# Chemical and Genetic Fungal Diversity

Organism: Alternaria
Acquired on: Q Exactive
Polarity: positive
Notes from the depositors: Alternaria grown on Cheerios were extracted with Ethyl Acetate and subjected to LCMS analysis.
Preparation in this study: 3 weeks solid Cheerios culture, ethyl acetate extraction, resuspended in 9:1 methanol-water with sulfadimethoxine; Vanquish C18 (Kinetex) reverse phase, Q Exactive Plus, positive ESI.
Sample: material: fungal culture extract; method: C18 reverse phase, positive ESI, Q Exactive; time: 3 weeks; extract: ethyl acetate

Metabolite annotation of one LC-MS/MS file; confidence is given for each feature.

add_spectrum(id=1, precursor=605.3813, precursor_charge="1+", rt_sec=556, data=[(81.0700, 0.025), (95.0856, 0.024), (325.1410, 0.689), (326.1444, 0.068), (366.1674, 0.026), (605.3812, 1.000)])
Ion formula C36H54NaO6+; adduct and structure open. Confidence 0.91.

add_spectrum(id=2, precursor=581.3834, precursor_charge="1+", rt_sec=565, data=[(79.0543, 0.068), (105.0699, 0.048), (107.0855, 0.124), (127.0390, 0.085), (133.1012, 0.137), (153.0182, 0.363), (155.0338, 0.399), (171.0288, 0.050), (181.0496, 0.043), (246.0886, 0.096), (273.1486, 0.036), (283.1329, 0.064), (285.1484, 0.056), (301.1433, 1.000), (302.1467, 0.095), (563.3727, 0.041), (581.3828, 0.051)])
Fragment formulas: 301.1433 C18H21O4+, 155.0338 C7H7O4+, 153.0182 C7H5O4+. Tentative composition C36H53O6+. Confidence 0.81.

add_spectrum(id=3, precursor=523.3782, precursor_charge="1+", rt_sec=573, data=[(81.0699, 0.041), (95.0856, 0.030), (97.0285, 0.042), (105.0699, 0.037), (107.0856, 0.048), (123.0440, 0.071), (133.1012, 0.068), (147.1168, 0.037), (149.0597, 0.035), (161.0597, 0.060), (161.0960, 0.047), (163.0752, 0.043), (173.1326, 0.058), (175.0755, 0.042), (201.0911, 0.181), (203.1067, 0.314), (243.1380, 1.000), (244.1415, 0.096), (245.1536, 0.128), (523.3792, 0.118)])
Main product ions: 243.1380 C16H19O2+, 203.1067 C13H15O2+. Tentative composition C34H51O4+. Confidence 0.85.

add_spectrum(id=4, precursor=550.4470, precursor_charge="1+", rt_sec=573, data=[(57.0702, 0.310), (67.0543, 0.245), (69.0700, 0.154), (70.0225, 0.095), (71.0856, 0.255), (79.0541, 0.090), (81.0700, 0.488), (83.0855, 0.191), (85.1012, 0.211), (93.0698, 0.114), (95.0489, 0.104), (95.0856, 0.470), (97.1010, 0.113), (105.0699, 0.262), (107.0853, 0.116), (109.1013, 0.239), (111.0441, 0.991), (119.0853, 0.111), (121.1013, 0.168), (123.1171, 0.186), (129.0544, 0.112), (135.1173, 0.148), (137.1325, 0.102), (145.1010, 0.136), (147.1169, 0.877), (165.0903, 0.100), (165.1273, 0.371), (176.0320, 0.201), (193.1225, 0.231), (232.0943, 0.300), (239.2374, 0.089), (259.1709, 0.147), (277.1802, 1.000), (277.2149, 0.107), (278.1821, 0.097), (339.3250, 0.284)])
Tentative composition C33H60NO5+. Another ion of the same compound would help confirm this. Confidence 0.74.

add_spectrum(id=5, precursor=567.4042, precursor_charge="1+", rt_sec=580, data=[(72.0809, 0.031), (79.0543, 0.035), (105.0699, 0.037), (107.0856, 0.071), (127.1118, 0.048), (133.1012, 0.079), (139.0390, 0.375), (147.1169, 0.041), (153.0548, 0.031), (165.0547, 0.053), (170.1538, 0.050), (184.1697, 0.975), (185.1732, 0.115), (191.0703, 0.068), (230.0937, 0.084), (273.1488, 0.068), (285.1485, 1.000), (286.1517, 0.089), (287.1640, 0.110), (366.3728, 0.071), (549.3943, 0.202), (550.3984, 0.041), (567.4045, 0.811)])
Main product ions: 549.3943 C36H53O4+, 287.1640 C18H23O3+, 285.1485 C18H21O3+, 139.0390 C7H7O3+, 133.1012 C10H13+, 107.0856 C8H11+. Ion formula C36H55O5+; adduct and structure open. Confidence 0.92.

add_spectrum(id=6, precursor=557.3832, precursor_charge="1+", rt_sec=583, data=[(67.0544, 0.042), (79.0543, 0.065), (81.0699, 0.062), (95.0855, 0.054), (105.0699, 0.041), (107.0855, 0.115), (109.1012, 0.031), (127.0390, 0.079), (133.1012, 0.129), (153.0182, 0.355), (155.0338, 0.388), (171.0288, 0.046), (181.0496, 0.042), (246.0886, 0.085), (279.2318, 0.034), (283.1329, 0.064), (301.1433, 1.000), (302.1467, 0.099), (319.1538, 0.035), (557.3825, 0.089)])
Main product ions: 301.1433 C18H21O4+, 155.0338 C7H7O4+, 153.0182 C7H5O4+, 133.1012 C10H13+, 127.0390 C6H7O3+, 107.0855 C8H11+. C34H53O6+; most likely C34H52O6 as [M+H]+. No structure assigned. Confidence 0.93.

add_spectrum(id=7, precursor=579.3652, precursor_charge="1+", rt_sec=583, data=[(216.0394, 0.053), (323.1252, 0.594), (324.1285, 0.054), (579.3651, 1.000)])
C34H52NaO6+; most likely C34H52O6 as [M+Na]+. No structure assigned. Confidence 0.96.
Ranked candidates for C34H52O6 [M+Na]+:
CCCCCCCCCCCCCCCC(=O)Oc1cc(O)c2c(c1)C=CCCCC(=O)CCCC(C)OC2=O (0.10)
CCCCCCCCCCCCCCCC(=O)Oc1cc(O)cc2c1C(=O)OC(C)CCCC(=O)CCCC=C2 (0.08)
something else (0.82)

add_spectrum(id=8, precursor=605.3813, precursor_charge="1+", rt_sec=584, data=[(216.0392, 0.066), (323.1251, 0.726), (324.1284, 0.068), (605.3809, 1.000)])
C36H54NaO6+; most likely C36H54O6 as [M+Na]+. No structure assigned. Confidence 0.98.
Ranked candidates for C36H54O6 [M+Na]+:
CCCCCCCCC=CCCCCCCCC(=O)OC1C=CCC(C)OC(=O)c2c(O)cc(O)cc2C=CCCC1 (in silico) (0.09)
CCCCCCCCC=CCCCCCCCC(=O)OC(C)CC=CCCCCc1cc2cc(O)cc(O)c2c(=O)o1 (in silico) (0.03)
something else (0.88)

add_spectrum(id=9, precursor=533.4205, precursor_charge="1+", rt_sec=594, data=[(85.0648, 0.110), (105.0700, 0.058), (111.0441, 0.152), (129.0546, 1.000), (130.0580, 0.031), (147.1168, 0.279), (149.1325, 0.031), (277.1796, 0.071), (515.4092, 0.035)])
Fragment formulas: 147.1168 C11H15+, 129.0546 C6H9O3+, 111.0441 C6H7O2+. Tentative composition C33H57O5+. Confidence 0.65.

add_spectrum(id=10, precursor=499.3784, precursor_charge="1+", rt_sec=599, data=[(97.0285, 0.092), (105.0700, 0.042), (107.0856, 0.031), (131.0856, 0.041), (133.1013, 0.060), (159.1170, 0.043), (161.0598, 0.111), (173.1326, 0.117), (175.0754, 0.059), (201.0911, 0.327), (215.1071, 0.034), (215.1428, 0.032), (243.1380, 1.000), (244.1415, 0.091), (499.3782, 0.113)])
Assigned ions: 243.1380 C16H19O2+, 201.0911 C13H13O2+, 173.1326 C13H17+, 161.0598 C10H9O2+. Ion formula C32H51O4+; adduct and structure open. Confidence 0.94.

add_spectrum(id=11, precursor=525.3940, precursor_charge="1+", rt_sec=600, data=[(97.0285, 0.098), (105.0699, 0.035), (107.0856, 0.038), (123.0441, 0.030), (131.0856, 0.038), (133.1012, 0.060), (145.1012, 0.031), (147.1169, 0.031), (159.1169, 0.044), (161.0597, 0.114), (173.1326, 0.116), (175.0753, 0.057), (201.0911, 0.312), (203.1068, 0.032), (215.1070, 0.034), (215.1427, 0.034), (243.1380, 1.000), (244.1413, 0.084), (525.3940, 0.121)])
Ion formula C34H53O4+; adduct and structure open. Confidence 0.94.

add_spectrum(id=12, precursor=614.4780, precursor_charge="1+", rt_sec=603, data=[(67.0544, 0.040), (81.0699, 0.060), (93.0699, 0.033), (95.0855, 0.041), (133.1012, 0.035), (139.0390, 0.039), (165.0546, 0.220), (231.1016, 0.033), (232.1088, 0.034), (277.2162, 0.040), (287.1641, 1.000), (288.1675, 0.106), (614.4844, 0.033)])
Fragment formulas: 287.1641 C18H23O3+, 165.0546 C9H9O3+. Best formula C38H60O5 as [M+NH4]+; not identified further.

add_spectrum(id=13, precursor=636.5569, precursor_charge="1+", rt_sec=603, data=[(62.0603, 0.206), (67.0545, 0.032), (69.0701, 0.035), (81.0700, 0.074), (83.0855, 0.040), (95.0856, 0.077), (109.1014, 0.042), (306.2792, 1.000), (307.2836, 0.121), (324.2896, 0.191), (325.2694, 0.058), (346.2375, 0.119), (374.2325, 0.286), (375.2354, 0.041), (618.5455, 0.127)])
C39H74NO5+; most likely C39H73NO5 as [M+H]+. No structure assigned. Confidence 0.93.

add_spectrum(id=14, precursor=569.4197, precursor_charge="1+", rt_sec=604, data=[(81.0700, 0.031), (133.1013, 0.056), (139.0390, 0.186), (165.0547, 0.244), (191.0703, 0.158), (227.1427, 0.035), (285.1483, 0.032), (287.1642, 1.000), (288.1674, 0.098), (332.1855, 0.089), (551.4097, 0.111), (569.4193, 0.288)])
Peaks explained: 551.4097 C36H55O4+, 287.1642 C18H23O3+, 191.0703 C11H11O3+, 165.0547 C9H9O3+, 139.0390 C7H7O3+, 133.1013 C10H13+. Ion formula C36H57O5+; adduct and structure open. Confidence 0.93.

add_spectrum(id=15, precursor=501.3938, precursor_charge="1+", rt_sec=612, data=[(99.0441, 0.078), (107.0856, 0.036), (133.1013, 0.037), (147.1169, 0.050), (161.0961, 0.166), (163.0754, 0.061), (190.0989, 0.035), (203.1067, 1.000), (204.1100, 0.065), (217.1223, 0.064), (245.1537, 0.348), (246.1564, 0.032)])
Fragments: 245.1537 C16H21O2+, 203.1067 C13H15O2+. Ion formula C32H53O4+; adduct and structure open. Confidence 0.98.
